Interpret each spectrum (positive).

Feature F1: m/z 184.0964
VS, > 60 %: [184.096 [C9H14NO3+ (precursor)]]
S, 25–60 %: [125.059 [C7H9O2+ (C2H5NO lost)], 139.075 [C8H11O2+ (CH3NO lost)], 167.070 [C9H11O3+ (NH3 lost)]]
M, 5–25 %: [67.054 [C5H7+], 79.054 [C6H7+], 81.070 [C6H9+], 84.959, 85.028 [C4H5O2+ (C5H9NO lost)], 93.070 [C7H9+ (C2H5NO3 lost)], 99.044 [C5H7O2+ (C4H7NO lost)], 107.085 [C8H11+ (CH3NO3 lost)], 121.101, 166.085 [C9H12NO2+ (H2O lost)]]
What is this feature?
Likely formula C9H13NO3 ([M+H]+, ion C9H14NO3+). Observed at 78 s.
Chance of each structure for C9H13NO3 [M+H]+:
  3-Aipta, CC(=O)C1=C(O)C(C(C)C)NC1=O 19%
  something else 81%

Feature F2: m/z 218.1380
VS, > 60 %: [81.070 [C6H9+], 85.028 [C4H5O2+], 85.065 [C5H9O+], 99.080 [C6H11O+], 139.075 [C8H11O2+ (C2H9NO2 lost)], 183.101 [C10H15O3+ (H2O + NH3 lost)]]
S, 25–60 %: [93.070 [C7H9+], 101.059 [C5H9O2+], 121.065 [C8H9O+ (C2H11NO3 lost)], 123.080 [C8H11O+ (C2H9NO3 lost)], 141.091 [C8H13O2+ (C2H7NO2 lost)], 165.091 [C10H13O2+ (2 H2O + NH3 lost)], 176.971, 194.943]
Annotation?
Likely formula C10H16O4 ([M+NH4]+, ion C10H20NO4+). Observed at 79 s.

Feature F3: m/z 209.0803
VS, > 60 %: [113.059 [C6H9O2+ (C5H4O2 lost)], 149.023 [C8H5O3+ (C3H8O lost)], 209.080 [C11H13O4+ (precursor)]]
S, 25–60 %: [151.039 [C8H7O3+ (C3H6O lost)], 167.070 [C9H11O3+ (C2H2O lost)], 167.975, 191.070 [C11H11O3+ (H2O lost)]]
M, 5–25 %: [84.960, 120.080, 123.044 [C7H7O2+ (C4H6O2 lost)], 144.958, 149.059 [C9H9O2+ (C2H4O2 lost)], 163.075 [C10H11O2+ (CH2O2 lost)], 185.986]
What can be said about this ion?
Formula only (level 4): ion C11H13O4+; adduct uncertain. Observed at 81 s.

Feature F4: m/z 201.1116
VS, > 60 %: [71.049 [C4H7O+], 93.070 [C7H9+], 97.065 [C6H9O+], 113.059 [C6H9O2+ (C4H8O2 lost)], 121.064 [C8H9O+ (C2H8O3 lost)], 123.080 [C8H11O+ (C2H6O3 lost)], 137.096 [C9H13O+ (CH2O2 + H2O lost)], 139.075 [C8H11O2+ (C2H6O2 lost)], 141.091 [C8H13O2+ (C2H4O2 lost)], 165.091 [C10H13O2+ (2 H2O lost)]]
S, 25–60 %: [79.054 [C6H7+], 81.070 [C6H9+], 85.028 [C4H5O2+], 131.974]
Identity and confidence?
Ion formula C10H17O4+; adduct and structure open. Observed at 82 s.

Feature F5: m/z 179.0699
VS, > 60 %: [135.044 [C8H7O2+ (C2H4O lost)], 179.070 [C10H11O3+ (precursor)]]
S, 25–60 %: [95.049 [C6H7O+ (C4H4O2 lost)], 107.049 [C7H7O+ (C3H4O2 lost)], 133.064 [C9H9O+ (CH2O2 lost)], 137.059 [C8H9O2+ (C2H2O lost)], 161.059 [C10H9O2+ (H2O lost)]]
M, 5–25 %: [69.033 [C4H5O+], 79.054 [C6H7+], 105.070 [C8H9+ (C2H2O3 lost)], 109.064 [C7H9O+ (C3H2O2 lost)], 119.049 [C8H7O+ (C2H4O2 lost)], 123.007, 151.075 [C9H11O2+ (CO lost)]]
What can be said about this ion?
Ion formula C10H11O3+; adduct and structure open. Observed at 82 s.

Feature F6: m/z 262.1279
VS, > 60 %: [153.054 [C8H9O3+]]
S, 25–60 %: [121.028 [C7H5O2+], 177.090, 205.085, 217.085, 239.058]
M, 5–25 %: [95.049 [C6H7O+], 97.065 [C6H9O+], 99.044 [C5H7O2+], 115.075 [C6H11O2+], 139.039 [C7H7O3+], 177.054 [C10H9O3+ (CH11NO3 lost)], 181.085 [C10H13O3+ (CH7NO3 lost)], 219.065]
Best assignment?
Likely formula C11H16O6 ([M+NH4]+, ion C11H20NO6+). Observed at 83 s.

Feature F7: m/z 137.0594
VS, > 60 %: [91.054 [C7H7+ (CH2O2 lost)], 119.049 [C8H7O+ (H2O lost)], 137.059 [C8H9O2+ (precursor)]]
S, 25–60 %: [81.070 [C6H9+ (C2O2 lost)], 95.049 [C6H7O+ (C2H2O lost)], 109.028 [C6H5O2+ (C2H4 lost)], 109.065 [C7H9O+ (CO lost)], 120.044, 127.039]
M, 5–25 %: [53.039 [C4H5+ (C4H4O2 lost)], 67.054 [C5H7+ (C3H2O2 lost)], 79.054 [C6H7+ (C2H2O2 lost)], 108.044, 114.971]
What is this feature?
Ion formula C8H9O2+; adduct and structure open. Possibly an in-source product of F5. Observed at 85 s.

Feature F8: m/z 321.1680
VS, > 60 %: [163.111 [C11H15O+], 303.159 [C18H23O4+ (H2O lost)]]
S, 25–60 %: [95.049 [C6H7O+], 121.065 [C8H9O+], 121.101 [C9H13+], 123.044 [C7H7O2+], 135.044 [C8H7O2+], 149.059 [C9H9O2+], 177.054 [C10H9O3+], 181.122 [C11H17O2+], 239.058, 267.138 [C18H19O2+ (3 H2O lost)], 285.148 [C18H21O3+ (2 H2O lost)], 321.170 [C18H25O5+ (precursor)]]
What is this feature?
Tentative composition C18H25O5+. Observed at 87 s.

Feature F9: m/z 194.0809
VS, > 60 %: [137.059 [C8H9O2+ (C2H3NO lost)]]
S, 25–60 %: [81.070 [C6H9+], 109.065 [C7H9O+ (C3H3NO2 lost)], 136.039 [C7H6NO2+ (C3H6O lost)], 165.088, 178.086]
M, 5–25 %: [113.963, 121.064 [C8H9O+ (C2H3NO2 lost)], 123.044 [C7H7O2+ (C3H5NO lost)], 133.064 [C9H9O+ (CH3NO2 lost)], 149.059 [C9H9O2+ (CH3NO lost)], 150.091 [C9H12NO+ (CO2 lost)], 151.075 [C9H11O2+ (HNCO lost)], 179.070]
Annotation?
Ion formula C10H12NO3+; adduct and structure open. Observed at 88 s.

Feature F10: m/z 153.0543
VS, > 60 %: [125.023 [C6H5O3+ (C2H4 lost)]]
S, 25–60 %: [110.060, 135.044 [C8H7O2+ (H2O lost)], 135.091, 153.054 [C8H9O3+ (precursor)]]
M, 5–25 %: [79.054 [C6H7+ (C2H2O3 lost)], 81.070 [C6H9+ (C2O3 lost)], 83.049 [C5H7O+ (C3H2O2 lost)], 97.028 [C5H5O2+ (C3H4O lost)], 107.049 [C7H7O+ (CH2O2 lost)], 111.044 [C6H7O2+ (C2H2O lost)], 111.063, 121.028 [C7H5O2+ (CH4O lost)], 125.059 [C7H9O2+ (CO lost)]]
What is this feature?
Ion formula C8H9O3+; adduct and structure open. Observed at 88 s.

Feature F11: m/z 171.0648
VS, > 60 %: [125.023 [C6H5O3+ (C2H6O lost)], 153.054 [C8H9O3+ (H2O lost)]]
S, 25–60 %: [135.044 [C8H7O2+ (2 H2O lost)], 148.977]
M, 5–25 %: [72.044, 79.054 [C6H7+ (C2H4O4 lost)], 81.070 [C6H9+ (C2H2O4 lost)], 89.071, 107.049 [C7H7O+ (CH2O2 + H2O lost)], 111.044 [C6H7O2+ (C2H4O2 lost)], 125.059 [C7H9O2+ (CH2O2 lost)], 125.961, 130.966, 148.018]
Which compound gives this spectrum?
Likely formula C8H10O4 ([M+H]+, ion C8H11O4+). Observed at 90 s.

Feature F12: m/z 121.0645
VS, > 60 %: [65.039 [C5H5+ (C3H4O lost)], 121.064 [C8H9O+ (precursor)]]
S, 25–60 %: [91.054 [C7H7+ (CH2O lost)], 93.070 [C7H9+ (CO lost)]]
M, 5–25 %: [53.039 [C4H5+ (C4H4O lost)], 79.054 [C6H7+ (C2H2O lost)], 92.049, 92.057, 93.033 [C6H5O+ (C2H4 lost)], 95.049 [C6H7O+ (C2H2 lost)], 103.054 [C8H7+ (H2O lost)], 111.044]
W, ≤ 5 %: [55.018 [C3H3O+ (C5H6 lost)], 94.065]
Best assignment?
Ion formula C8H9O+; adduct and structure open. Observed at 93 s.

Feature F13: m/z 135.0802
VS, > 60 %: [107.049 [C7H7O+ (C2H4 lost)], 135.080 [C9H11O+ (precursor)]]
S, 25–60 %: [79.054 [C6H7+ (C3H4O lost)], 91.054 [C7H7+ (C2H4O lost)]]
M, 5–25 %: [55.018 [C3H3O+ (C6H8 lost)], 93.070 [C7H9+ (C2H2O lost)], 95.049 [C6H7O+ (C3H4 lost)], 107.085 [C8H11+ (CO lost)], 117.070 [C9H9+ (H2O lost)]]
W, ≤ 5 %: [67.054 [C5H7+ (C4H4O lost)], 80.057, 105.070 [C8H9+ (CH2O lost)], 108.052, 115.054]
What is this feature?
Ion formula C9H11O+; adduct and structure open. Observed at 95 s.

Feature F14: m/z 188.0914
VS, > 60 %: [153.054 [C8H9O3+ (H2O + NH3 lost)]]
M, 5–25 %: [125.023 [C6H5O3+ (C2H9NO lost)], 135.044 [C8H7O2+ (2 H2O + NH3 lost)], 170.027]
W, ≤ 5 %: [154.058, 171.065]
What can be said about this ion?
Likely formula C8H10O4 ([M+NH4]+, ion C8H14NO4+). Class: Furans. Observed at 96 s.

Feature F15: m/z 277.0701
VS, > 60 %: [231.065 [C13H11O4+ (CH2O2 lost)], 259.059 [C14H11O5+ (H2O lost)]]
S, 25–60 %: [203.070 [C12H11O3+ (C2H2O3 lost)], 233.080 [C13H13O4+ (CO2 lost)], 277.070 [C14H13O6+ (precursor)]]
M, 5–25 %: [67.054 [C5H7+], 81.070 [C6H9+], 93.070 [C7H9+], 107.085, 163.148, 175.075 [C11H11O2+], 177.090 [C11H13O2+ (C3O4 lost)], 205.085 [C12H13O3+ (C2O3 lost)], 237.020]
Annotation?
Likely formula C14H12O6 ([M+H]+, ion C14H13O6+). Observed at 97 s.

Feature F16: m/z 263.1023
VS, > 60 %: [203.081 [C11H11N2O2+ (C2H4O2 lost)], 245.092 [C13H13N2O3+ (H2O lost)]]
S, 25–60 %: [91.054 [C7H7+], 175.086 [C10H11N2O+ (C3H4O3 lost)]]
M, 5–25 %: [81.070 [C6H9+], 95.085 [C7H11+], 109.101, 130.065 [C9H8N+], 157.076 [C10H9N2+], 221.078, 245.226, 246.095, 263.100 [C13H15N2O4+ (precursor)]]
W, ≤ 5 %: [158.060 [C10H8NO+]]
Which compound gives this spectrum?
Likely formula C13H14N2O4 ([M+H]+, ion C13H15N2O4+). Observed at 101 s.
Chance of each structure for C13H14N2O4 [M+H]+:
  O=C(O)CC1NC(=O)C(Cc2ccccc2)NC1=O 46%
  something else 54%

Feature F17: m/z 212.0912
VS, > 60 %: [57.070 [C4H9+]]
S, 25–60 %: [170.081 [C8H12NO3+ (C2H2O lost)]]
M, 5–25 %: [70.065 [C4H8N+], 81.070 [C6H9+], 83.049 [C5H7O+], 85.065 [C5H9O+], 128.034 [C5H6NO3+ (C5H8O lost)], 140.034 [C6H6NO3+ (C4H8O lost)], 151.074, 153.054 [C8H9O3+ (C2H5NO lost)], 156.065 [C7H10NO3+ (C3H4O lost)], 194.081 [C10H12NO3+ (H2O lost)], 195.065 [C10H11O4+ (NH3 lost)], 212.092 [C10H14NO4+ (precursor)]]
Best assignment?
Ion formula C10H14NO4+; adduct and structure open. Observed at 101 s.

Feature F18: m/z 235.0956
VS, > 60 %: [101.060 [C5H9O2+], 117.010, 193.049 [C10H9O4+ (C3H6 lost)], 217.085 [C13H13O3+ (H2O lost)], 235.095 [C13H15O4+ (precursor)]]
S, 25–60 %: [129.010, 175.075 [C11H11O2+ (C2H4O2 lost)], 189.091 [C12H13O2+ (CH2O2 lost)], 191.070 [C11H11O3+ (C2H4O lost)]]
M, 5–25 %: [55.054 [C4H7+], 83.049 [C5H7O+], 161.096 [C11H13O+ (C2H2O3 lost)], 185.060 [C12H9O2+ (CH6O2 lost)], 207.065 [C11H11O4+ (C2H4 lost)]]
Identity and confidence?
Ion formula C13H15O4+; adduct and structure open. Observed at 102 s.
Chance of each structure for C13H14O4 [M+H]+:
  5,7-dimethoxy-3-prop-2-enyl-3H-2-benzofuran-1-one, C=CCC1OC(=O)c2c(OC)cc(OC)cc21 5%
  Coixinden B, COC1=CC(O)(C(C)=O)c2ccc(OC)cc21 4%
  4,6-dimethoxy-3-prop-2-enyl-3H-2-benzofuran-1-one, C=CCC1OC(=O)c2cc(OC)cc(OC)c21 4%
  something else 87%

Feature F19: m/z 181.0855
VS, > 60 %: [121.064 [C8H9O+ (C2H4O2 lost)], 135.080 [C9H11O+ (CH2O2 lost)]]
S, 25–60 %: [93.070 [C7H9+ (C3H4O3 lost)], 95.049 [C6H7O+ (C4H6O2 lost)], 97.028 [C5H5O2+ (C5H8O lost)], 107.049 [C7H7O+ (C3H6O2 lost)], 107.085 [C8H11+ (C2H2O3 lost)], 163.075 [C10H11O2+ (H2O lost)], 181.085 [C10H13O3+ (precursor)]]
M, 5–25 %: [56.965, 67.054 [C5H7+], 69.033 [C4H5O+], 79.054 [C6H7+], 117.070 [C9H9+ (CH2O2 + H2O lost)]]
Best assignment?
Ion formula C10H13O3+; adduct and structure open. Observed at 103 s.

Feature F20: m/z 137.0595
VS, > 60 %: [119.049 [C8H7O+ (H2O lost)]]
S, 25–60 %: [91.054 [C7H7+ (CH2O2 lost)], 95.049 [C6H7O+ (C2H2O lost)], 137.059 [C8H9O2+ (precursor)]]
M, 5–25 %: [55.018 [C3H3O+ (C5H6O lost)], 67.054 [C5H7+ (C3H2O2 lost)], 79.054 [C6H7+ (C2H2O2 lost)], 81.070 [C6H9+ (C2O2 lost)], 109.028 [C6H5O2+ (C2H4 lost)], 109.064 [C7H9O+ (CO lost)], 120.044, 120.052, 127.039]
W, ≤ 5 %: [93.070 [C7H9+ (CO2 lost)]]
Annotation?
Ion formula C8H9O2+; adduct and structure open. Observed at 106 s.

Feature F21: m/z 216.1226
VS, > 60 %: [83.049 [C5H7O+], 95.049 [C6H7O+], 163.075 [C10H11O2+ (2 H2O + NH3 lost)]]
S, 25–60 %: [79.054 [C6H7+], 81.033 [C5H5O+], 85.065 [C5H9O+], 101.059 [C5H9O2+], 107.085 [C8H11+], 111.044 [C6H7O2+], 135.080 [C9H11O+ (CH7NO3 lost)], 137.059 [C8H9O2+ (C2H9NO2 lost)], 141.054 [C7H9O3+ (C3H9NO lost)], 173.100, 181.085 [C10H13O3+ (H2O + NH3 lost)]]
Identity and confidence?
Ion formula C10H18NO4+; adduct and structure open. Observed at 108 s.

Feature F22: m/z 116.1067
VS, > 60 %: [116.107 [C6H14NO+ (precursor)]]
S, 25–60 %: [57.070 [C4H9+ (C2H5NO lost)]]
M, 5–25 %: [69.070 [C5H9+ (CH5NO lost)], 70.065 [C4H8N+ (C2H6O lost)], 81.070 [C6H9+ (H2O + NH3 lost)], 98.096 [C6H12N+ (H2O lost)]]
W, ≤ 5 %: [56.050 [C3H6N+ (C3H8O lost)], 56.965, 57.034 [C3H5O+ (C3H9N lost)], 71.049 [C4H7O+ (C2H7N lost)], 72.081 [C4H10N+ (C2H4O lost)], 88.076 [C4H10NO+ (C2H4 lost)], 91.054, 99.080 [C6H11O+ (NH3 lost)]]
Which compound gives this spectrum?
Ion formula C6H14NO+; adduct and structure open. Observed at 111 s.

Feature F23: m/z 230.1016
VS, > 60 %: [177.054 [C10H9O3+ (2 H2O + NH3 lost)]]
S, 25–60 %: [67.054 [C5H7+], 109.101 [C8H13+], 111.044 [C6H7O2+], 149.059 [C9H9O2+ (CH7NO3 lost)]]
M, 5–25 %: [81.070 [C6H9+], 83.049 [C5H7O+], 86.096, 99.044 [C5H7O2+], 121.028 [C7H5O2+], 125.060 [C7H9O2+], 135.044 [C8H7O2+ (C2H9NO3 lost)], 151.039 [C8H7O3+ (C2H9NO2 lost)], 213.075 [C10H13O5+ (NH3 lost)]]
Which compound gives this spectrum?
Ion formula C10H16NO5+; adduct and structure open. Observed at 113 s.

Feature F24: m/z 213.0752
VS, > 60 %: [81.070 [C6H9+], 83.049 [C5H7O+], 85.028 [C4H5O2+], 101.059 [C5H9O2+], 172.096, 177.054 [C10H9O3+ (2 H2O lost)], 213.075 [C10H13O5+ (precursor)]]
S, 25–60 %: [57.034 [C3H5O+], 57.070 [C4H9+], 95.049 [C6H7O+], 95.085 [C7H11+], 97.028 [C5H5O2+], 105.070 [C8H9+], 195.065 [C10H11O4+ (H2O lost)]]
What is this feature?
Ion formula C10H13O5+; adduct and structure open. Possibly an in-source product of F23. Observed at 115 s.

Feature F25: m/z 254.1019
VS, > 60 %: [218.081 [C12H12NO3+ (2 H2O lost)]]
S, 25–60 %: [190.086 [C11H12NO2+ (CH2O2 + H2O lost)], 213.075 [C10H13O5+ (C2H3N lost)]]
M, 5–25 %: [81.070 [C6H9+], 95.085 [C7H11+], 105.070 [C8H9+], 116.966, 123.080 [C8H11O+], 172.075 [C11H10NO+ (CH6O4 lost)], 185.028, 195.065 [C10H11O4+ (C2H5NO lost)], 208.096 [C11H14NO3+ (CH2O2 lost)], 219.084, 254.101 [C12H16NO5+ (precursor)]]
Identity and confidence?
Ion formula C12H16NO5+; adduct and structure open. Observed at 116 s.

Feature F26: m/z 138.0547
VS, > 60 %: [120.044 [C7H6NO+ (H2O lost)]]
S, 25–60 %: [119.049, 121.028 [C7H5O2+ (NH3 lost)]]
M, 5–25 %: [56.965, 65.039 [C5H5+ (C2H3NO2 lost)], 81.070, 91.054, 93.033 [C6H5O+ (CH3NO lost)], 93.070, 95.049 [C6H7O+ (HNCO lost)], 111.044 [C6H7O2+ (HCN lost)], 138.054 [C7H8NO2+ (precursor)]]
W, ≤ 5 %: [67.054 [C5H7+ (C2HNO2 lost)], 97.028 [C5H5O2+ (C2H3N lost)]]
Identity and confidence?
Ion formula C7H8NO2+; adduct and structure open. Observed at 116 s.

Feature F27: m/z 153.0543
VS, > 60 %: [79.054 [C6H7+ (C2H2O3 lost)], 107.049 [C7H7O+ (CH2O2 lost)]]
S, 25–60 %: [135.044 [C8H7O2+ (H2O lost)]]
M, 5–25 %: [81.070 [C6H9+ (C2O3 lost)], 83.049 [C5H7O+ (C3H2O2 lost)], 95.049 [C6H7O+ (C2H2O2 lost)], 97.065 [C6H9O+ (C2O2 lost)], 107.085, 109.028 [C6H5O2+ (C2H4O lost)], 110.060, 111.044 [C6H7O2+ (C2H2O lost)], 125.023 [C6H5O3+ (C2H4 lost)], 125.059 [C7H9O2+ (CO lost)], 153.054 [C8H9O3+ (precursor)]]
Best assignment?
Ion formula C8H9O3+; adduct and structure open. Observed at 116 s.

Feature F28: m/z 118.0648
VS, > 60 %: [91.054 [C7H7+ (HCN lost)]]
S, 25–60 %: [118.065 [C8H8N+ (precursor)]]
M, 5–25 %: [95.049]
W, ≤ 5 %: [53.039 [C4H5+ (C4H3N lost)], 65.039 [C5H5+ (C3H3N lost)]]
Annotation?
Ion formula C8H8N+; adduct and structure open. Observed at 117 s.

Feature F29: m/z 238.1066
VS, > 60 %: [95.049 [C6H7O+], 134.060 [C8H8NO+], 135.044 [C8H7O2+], 152.070 [C8H10NO2+ (C4H6O2 lost)], 238.107 [C12H16NO4+ (precursor)]]
S, 25–60 %: [107.049 [C7H7O+], 121.028 [C7H5O2+], 133.064 [C9H9O+], 161.059 [C10H9O2+ (C2H7NO2 lost)], 178.086 [C10H12NO2+ (C2H4O2 lost)], 179.070 [C10H11O3+ (C2H5NO lost)], 198.112]
M, 5–25 %: [60.044 [C2H6NO+], 84.081 [C5H10N+]]
Identity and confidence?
Ion formula C12H16NO4+; adduct and structure open. Observed at 117 s.

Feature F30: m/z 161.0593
VS, > 60 %: [105.070 [C8H9+ (C2O2 lost)], 133.064 [C9H9O+ (CO lost)], 161.059 [C10H9O2+ (precursor)]]
M, 5–25 %: [79.054 [C6H7+ (C4H2O2 lost)], 91.054 [C7H7+ (C3H2O2 lost)], 103.054 [C8H7+ (C2H2O2 lost)], 115.054 [C9H7+ (CH2O2 lost)], 119.049 [C8H7O+ (C2H2O lost)]]
W, ≤ 5 %: [55.018 [C3H3O+], 106.073, 117.070 [C9H9+ (CO2 lost)], 134.068]
What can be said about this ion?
Ion formula C10H9O2+; adduct and structure open. Observed at 118 s.

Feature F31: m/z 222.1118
VS, > 60 %: [97.088, 180.101 [C10H14NO2+ (C2H2O lost)], 222.112 [C12H16NO3+ (precursor)]]
S, 25–60 %: [135.080 [C9H11O+ (C3H5NO2 lost)], 162.091 [C10H12NO+ (C2H4O2 lost)], 163.075 [C10H11O2+ (C2H5NO lost)]]
M, 5–25 %: [58.065 [C3H8N+], 86.060 [C4H8NO+], 117.070 [C9H9+], 119.049 [C8H7O+], 139.099, 145.065 [C10H9O+ (C2H7NO2 lost)], 149.023 [C8H5O3+ (C4H11N lost)], 178.122 [C11H16NO+ (CO2 lost)]]
What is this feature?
Ion formula C12H16NO3+; adduct and structure open. Observed at 122 s.

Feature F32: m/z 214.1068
VS, > 60 %: [95.049 [C6H7O+], 107.049 [C7H7O+]]
S, 25–60 %: [79.054 [C6H7+], 119.049 [C8H7O+ (C2H9NO3 lost)], 135.044 [C8H7O2+ (C2H9NO2 lost)], 172.096 [C8H14NO3+ (C2H2O lost)]]
M, 5–25 %: [91.054 [C7H7+], 105.070 [C8H9+], 123.044 [C7H7O2+ (C3H9NO2 lost)], 123.080 [C8H11O+ (C2H5NO3 lost)], 133.064 [C9H9O+ (CH7NO3 lost)], 137.059 [C8H9O2+ (C2H7NO2 lost)], 179.070 [C10H11O3+ (H2O + NH3 lost)], 214.107 [C10H16NO4+ (precursor)]]
Which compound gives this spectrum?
Ion formula C10H16NO4+; adduct and structure open. Observed at 127 s.

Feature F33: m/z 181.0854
VS, > 60 %: [121.064 [C8H9O+ (C2H4O2 lost)], 181.086 [C10H13O3+ (precursor)]]
S, 25–60 %: [95.049 [C6H7O+ (C4H6O2 lost)], 135.080 [C9H11O+ (CH2O2 lost)]]
M, 5–25 %: [79.054 [C6H7+], 93.070 [C7H9+ (C3H4O3 lost)], 96.052, 106.073, 107.085 [C8H11+ (C2H2O3 lost)], 117.070 [C9H9+ (CH2O2 + H2O lost)], 134.068, 139.075 [C8H11O2+ (C2H2O lost)], 162.063, 163.075 [C10H11O2+ (H2O lost)]]
Annotation?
Ion formula C10H13O3+; adduct and structure open. Observed at 127 s.

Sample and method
Source: Alternaria
Instrument: Q Exactive
Method: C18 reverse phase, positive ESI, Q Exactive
Extract: ethyl acetate
Time: 3 weeks
Material: fungal culture extract
Data set: Chemical and Genetic Fungal Diversity
Keywords: LCMS, ALTERNARIA
MassIVE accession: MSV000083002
